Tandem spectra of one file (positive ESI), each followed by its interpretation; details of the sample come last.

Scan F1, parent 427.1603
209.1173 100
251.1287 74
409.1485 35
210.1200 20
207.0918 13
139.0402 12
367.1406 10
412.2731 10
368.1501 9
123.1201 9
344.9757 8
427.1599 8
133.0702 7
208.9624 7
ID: Composition C20H27O10+; not identified further. Eluted at 330 s.
Peaks:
- 139.0402 = C7H7O3+
- 209.1173 = C12H17O3+
- 251.1287 = C14H19O4+
- 367.1406 = C18H23O8+
- 409.1485 = C20H25O9+
- 427.1599 = C20H27O10+ (precursor)

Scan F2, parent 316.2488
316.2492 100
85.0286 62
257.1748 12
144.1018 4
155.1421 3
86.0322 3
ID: CAR 10:0, C17H33NO4, [M+H]+; acylcarnitine by its class-specific fragments. Branching and the place of the chain on the backbone are not determined. Eluted at 335 s.
Peaks:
- 85.0286 = C4H5O2+
- 144.1018 = C7H14NO2+
- 257.1748 = C14H25O4+
- 316.2492 = C17H34NO4+ (precursor)

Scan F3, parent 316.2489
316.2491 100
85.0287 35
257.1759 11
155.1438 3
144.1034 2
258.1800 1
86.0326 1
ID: Lipid: CAR 10:0 (C17H33NO4, [M+H]+). Eluted at 337 s.
Peaks:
- 85.0287 = C4H5O2+
- 155.1438 = C10H19O+
- 257.1759 = C14H25O4+
- 316.2491 = C17H34NO4+ (precursor)

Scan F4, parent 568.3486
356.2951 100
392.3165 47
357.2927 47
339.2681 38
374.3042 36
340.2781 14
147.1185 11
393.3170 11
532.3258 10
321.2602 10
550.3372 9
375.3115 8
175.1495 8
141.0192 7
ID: Likely formula C30H49NO9 ([M+H]+, ion C30H50NO9+). Likely class: Steroids and steroid derivatives. Eluted at 338 s.
Peaks:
- 141.0192 = C6H5O4+
- 339.2681 = C24H35O+
- 340.2781 = C24H36O+•
- 356.2951 = C24H38NO+
- 375.3115 = C21H43O5+
- 392.3165 = C24H42NO3+
- 532.3258 = C30H46NO7+
- 550.3372 = C30H48NO8+
Ranked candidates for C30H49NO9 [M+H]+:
- 12% CC(CCC(N)=O)C1CCC2C3CCC4CC(OC5OC(C(=O)O)C(O)C(O)C5O)CCC4(C)C3CC(O)C12C (in silico)
- 88% other

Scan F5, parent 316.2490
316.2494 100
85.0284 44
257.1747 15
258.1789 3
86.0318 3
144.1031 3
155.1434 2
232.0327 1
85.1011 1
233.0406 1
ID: Lipid: CAR 10:0 (C17H33NO4, [M+H]+). Branching and the place of the chain on the backbone are not determined. Eluted at 338 s.
Peaks:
- 85.0284 = C4H5O2+
- 144.1031 = C7H14NO2+
- 155.1434 = C10H19O+
- 257.1747 = C14H25O4+
- 316.2494 = C17H34NO4+ (precursor)

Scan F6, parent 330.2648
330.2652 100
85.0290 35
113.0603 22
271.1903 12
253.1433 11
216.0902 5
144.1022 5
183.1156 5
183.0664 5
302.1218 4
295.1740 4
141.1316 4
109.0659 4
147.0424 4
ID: [M+H]+ of CAR 11:0, C18H35NO4 (rule-based lipid annotation). Eluted at 354 s.
Peaks:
- 85.0290 = C4H5O2+
- 109.0659 = C7H9O+
- 113.0603 = C6H9O2+
- 144.1022 = C7H14NO2+
- 271.1903 = C15H27O4+
- 330.2652 = C18H36NO4+ (precursor)

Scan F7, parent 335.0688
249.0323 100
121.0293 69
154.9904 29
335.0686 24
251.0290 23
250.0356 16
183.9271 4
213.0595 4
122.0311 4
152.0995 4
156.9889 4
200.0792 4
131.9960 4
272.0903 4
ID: Likely formula C17H15ClO5 ([M+H]+, ion C17H16ClO5+). Likely class: Benzene and substituted derivatives. Eluted at 355 s.
Peaks:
- 121.0293 = C7H5O2+
- 154.9904 = C7H4ClO2+
- 249.0323 = C13H10ClO3+
- 335.0686 = C17H16ClO5+ (precursor)
Ranked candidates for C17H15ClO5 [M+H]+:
- 17% CC(C)(Oc1ccc(C(=O)c2ccc(Cl)c(O)c2)cc1)C(=O)O (in silico)
- 6% CC(C)(Oc1ccc(C(=O)c2ccc(Cl)cc2O)cc1)C(=O)O (in silico)
- 77% other

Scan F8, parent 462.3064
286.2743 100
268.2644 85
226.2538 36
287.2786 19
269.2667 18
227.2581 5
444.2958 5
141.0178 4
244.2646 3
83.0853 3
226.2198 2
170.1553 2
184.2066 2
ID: Best formula C23H43NO8 as [M+H]+; not identified further. Eluted at 360 s.
Peaks:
- 141.0178 = C6H5O4+
- 226.2538 = C15H32N+
- 268.2644 = C17H34NO+
- 286.2743 = C17H36NO2+
- 444.2958 = C23H42NO7+

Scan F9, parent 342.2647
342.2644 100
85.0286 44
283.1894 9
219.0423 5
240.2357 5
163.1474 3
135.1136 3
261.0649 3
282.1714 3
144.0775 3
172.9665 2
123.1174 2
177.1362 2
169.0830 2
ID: Lipid: CAR 12:1 (C19H35NO4, [M+H]+). Eluted at 361 s.
Peaks:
- 85.0286 = C4H5O2+
- 123.1174 = C9H15+
- 342.2644 = C19H36NO4+ (precursor)

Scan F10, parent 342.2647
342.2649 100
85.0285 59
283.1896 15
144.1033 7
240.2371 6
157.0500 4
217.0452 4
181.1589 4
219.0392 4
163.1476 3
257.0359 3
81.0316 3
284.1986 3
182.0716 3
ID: [M+H]+ of CAR 12:1, C19H35NO4 (rule-based lipid annotation). Double-bond position and branching are not determined. Eluted at 363 s.
Peaks:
- 85.0285 = C4H5O2+
- 157.0500 = C7H9O4+
- 163.1476 = C12H19+
- 181.1589 = C12H21O+
- 283.1896 = C16H27O4+
- 342.2649 = C19H36NO4+ (precursor)

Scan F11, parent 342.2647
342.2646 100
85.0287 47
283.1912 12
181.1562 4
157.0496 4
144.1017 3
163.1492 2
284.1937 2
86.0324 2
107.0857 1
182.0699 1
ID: acylcarnitine; CAR 12:1; C19H35NO4; [M+H]+. The chain is known only by its carbons and double bonds. Eluted at 364 s.
Peaks:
- 85.0287 = C4H5O2+
- 144.1017 = C7H14NO2+
- 157.0496 = C7H9O4+
- 163.1492 = C12H19+
- 283.1912 = C16H27O4+
- 342.2646 = C19H36NO4+ (precursor)

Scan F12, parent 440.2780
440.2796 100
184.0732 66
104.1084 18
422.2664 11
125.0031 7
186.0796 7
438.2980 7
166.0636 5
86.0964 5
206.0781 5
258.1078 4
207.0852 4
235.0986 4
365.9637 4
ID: Level 3: LPC 12:0 | C20H42NO7P | [M+H]+. The spectrum gives chain length, not branching or attachment site. Eluted at 374 s.
Peaks:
- 86.0964 = C5H12N+
- 166.0636 = C5H13NO3P+
- 184.0732 = C5H15NO4P+
- 422.2664 = C20H41NO6P+
- 440.2796 = C20H43NO7P+ (precursor)

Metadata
Organism: Homo sapiens
MS platform: maXis 4G
Study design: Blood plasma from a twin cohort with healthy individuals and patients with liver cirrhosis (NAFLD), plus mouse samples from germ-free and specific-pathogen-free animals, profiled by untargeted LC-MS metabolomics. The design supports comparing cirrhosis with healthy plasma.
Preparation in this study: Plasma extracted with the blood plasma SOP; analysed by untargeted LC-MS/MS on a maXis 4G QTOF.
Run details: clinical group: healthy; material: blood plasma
Data set: Nobel twin study blood plasma
